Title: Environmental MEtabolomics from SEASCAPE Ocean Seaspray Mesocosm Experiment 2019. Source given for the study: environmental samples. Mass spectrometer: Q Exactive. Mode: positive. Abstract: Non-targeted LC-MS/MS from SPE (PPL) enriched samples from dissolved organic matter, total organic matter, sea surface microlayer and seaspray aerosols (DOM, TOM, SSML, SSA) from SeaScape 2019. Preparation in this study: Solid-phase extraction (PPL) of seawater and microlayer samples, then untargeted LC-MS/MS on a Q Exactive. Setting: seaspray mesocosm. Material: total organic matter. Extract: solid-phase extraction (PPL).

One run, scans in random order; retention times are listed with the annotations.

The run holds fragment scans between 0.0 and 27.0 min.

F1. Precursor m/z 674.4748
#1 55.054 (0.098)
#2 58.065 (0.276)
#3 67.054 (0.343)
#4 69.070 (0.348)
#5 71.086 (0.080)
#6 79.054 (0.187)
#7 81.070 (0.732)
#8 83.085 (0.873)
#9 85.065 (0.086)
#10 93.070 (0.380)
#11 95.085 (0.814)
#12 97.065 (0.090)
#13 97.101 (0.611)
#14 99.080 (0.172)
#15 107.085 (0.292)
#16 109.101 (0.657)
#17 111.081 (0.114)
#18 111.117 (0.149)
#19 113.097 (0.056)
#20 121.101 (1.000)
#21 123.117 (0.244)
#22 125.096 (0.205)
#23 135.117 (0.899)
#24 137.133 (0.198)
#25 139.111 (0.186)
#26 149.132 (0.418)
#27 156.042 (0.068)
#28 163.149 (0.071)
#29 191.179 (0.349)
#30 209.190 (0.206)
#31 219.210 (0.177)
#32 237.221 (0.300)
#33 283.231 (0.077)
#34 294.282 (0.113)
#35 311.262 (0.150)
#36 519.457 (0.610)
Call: Likely formula C36H68NO8P ([M+H]+, ion C36H69NO8P+). Likely class: Glycerophospholipids. tR 1333 s.
Assigned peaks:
  55.054 C4H7+
  58.065 C3H8N+
  67.054 C5H7+
  69.070 C5H9+
  71.086 C5H11+
  79.054 C6H7+
  81.070 C6H9+
  83.085 C6H11+
  85.065 C5H9O+
  93.070 C7H9+
  95.085 C7H11+
  97.065 C6H9O+
  97.101 C7H13+
  99.080 C6H11O+
  107.085 C8H11+
  109.101 C8H13+
  111.081 C7H11O+
  111.117 C8H15+
  113.097 C7H13O+
  121.101 C9H13+
  123.117 C9H15+
  125.096 C8H13O+
  135.117 C10H15+
  137.133 C10H17+
  139.111 C9H15O+
  149.132 C11H17+
  156.042 C3H11NO4P+
  191.179 C14H23+
  209.190 C14H25O+
  219.210 C16H27+
  237.221 C16H29O+
Possible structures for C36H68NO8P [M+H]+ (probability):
  CCCCC=CCCCCCCCC(=O)OC(COC(=O)CCCCCCCC=CCCCCCC)COP(=O)(O)OCCNC: 0.11
  CCCCC=CCCCCCCCC(=O)OCC(COP(=O)(O)OCCNC)OC(=O)CCCCCCCC=CCCCCCC: 0.11
  something else: 0.78

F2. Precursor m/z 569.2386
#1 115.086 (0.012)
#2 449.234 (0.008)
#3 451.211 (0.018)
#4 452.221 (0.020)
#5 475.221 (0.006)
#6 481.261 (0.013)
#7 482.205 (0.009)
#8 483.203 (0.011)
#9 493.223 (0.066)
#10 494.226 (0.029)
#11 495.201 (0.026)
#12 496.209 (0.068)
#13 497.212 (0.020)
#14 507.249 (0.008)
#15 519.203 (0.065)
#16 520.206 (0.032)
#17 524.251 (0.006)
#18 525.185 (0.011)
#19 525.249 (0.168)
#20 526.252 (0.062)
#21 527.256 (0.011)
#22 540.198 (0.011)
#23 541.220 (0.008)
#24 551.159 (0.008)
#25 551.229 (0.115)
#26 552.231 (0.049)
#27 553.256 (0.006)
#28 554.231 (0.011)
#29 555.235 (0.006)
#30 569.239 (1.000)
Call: Likely formula C32H32N4O6 ([M+H]+, ion C32H33N4O6+). Likely class: Tetrapyrroles and derivatives. tR 1180 s.
Assigned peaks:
  115.086 C5H11N2O+
  449.234 C29H29N4O+
  481.261 C30H33N4O2+ loss of C2O4
  483.203 C28H27N4O4+ loss of C4H6O2
  493.223 C30H29N4O3+ loss of C2H4O3
  495.201 C29H27N4O4+ loss of C3H6O2
  496.209 C29H28N4O4+•
  519.203 C31H27N4O4+ loss of CH6O2
  525.249 C31H33N4O4+ loss of CO2
  551.229 C32H31N4O5+ loss of H2O
  569.239 precursor

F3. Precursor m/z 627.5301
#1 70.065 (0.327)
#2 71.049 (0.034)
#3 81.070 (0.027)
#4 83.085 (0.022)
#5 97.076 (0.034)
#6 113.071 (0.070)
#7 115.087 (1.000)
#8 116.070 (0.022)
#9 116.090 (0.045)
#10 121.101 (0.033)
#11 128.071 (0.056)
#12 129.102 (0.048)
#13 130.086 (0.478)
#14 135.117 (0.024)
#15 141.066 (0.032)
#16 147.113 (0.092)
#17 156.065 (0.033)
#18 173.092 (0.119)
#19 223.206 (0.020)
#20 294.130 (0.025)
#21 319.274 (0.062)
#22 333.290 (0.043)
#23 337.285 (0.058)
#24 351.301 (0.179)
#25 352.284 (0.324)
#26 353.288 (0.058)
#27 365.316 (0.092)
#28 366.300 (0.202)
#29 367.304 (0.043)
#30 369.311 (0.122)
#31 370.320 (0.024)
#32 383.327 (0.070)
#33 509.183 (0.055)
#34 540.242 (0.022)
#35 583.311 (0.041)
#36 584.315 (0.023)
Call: Likely formula C36H70N2O6 ([M+H]+, ion C36H71N2O6+). Likely class: Carboxylic acids and derivatives. tR 1184 s.
Assigned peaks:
  70.065 C4H8N+
  113.071 C5H9N2O+
  115.087 C5H11N2O+
  128.071 C6H10NO2+
  129.102 C6H13N2O+
  130.086 C6H12NO2+
  147.113 C6H15N2O2+
  173.092 C7H13N2O3+
  319.274 C20H35N2O+
  333.290 C21H37N2O+
  337.285 C20H37N2O2+
  351.301 C21H39N2O2+
  352.284 C21H38NO3+
  365.316 C22H41N2O2+
  366.300 C22H40NO3+
  369.311 C21H41N2O3+
  383.327 C22H43N2O3+

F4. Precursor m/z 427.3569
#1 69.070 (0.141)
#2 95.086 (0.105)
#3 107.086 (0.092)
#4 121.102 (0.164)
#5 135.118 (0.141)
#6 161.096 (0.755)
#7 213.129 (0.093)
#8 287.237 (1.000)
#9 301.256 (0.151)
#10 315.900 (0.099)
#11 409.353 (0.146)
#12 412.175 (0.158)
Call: Composition C29H47O2+; not identified further. Likely class: Steroids and steroid derivatives. tR 1323 s.
Assigned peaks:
  69.070 C5H9+
  95.086 C7H11+
  107.086 C8H11+
  121.102 C9H13+
  135.118 C10H15+
  161.096 C11H13O+
  287.237 C20H31O+

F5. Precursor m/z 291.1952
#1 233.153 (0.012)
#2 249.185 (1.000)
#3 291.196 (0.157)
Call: Composition C18H27O3+; not identified further. tR 1199 s.
Assigned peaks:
  249.185 C16H25O2+ loss of C2H2O
  291.196 precursor
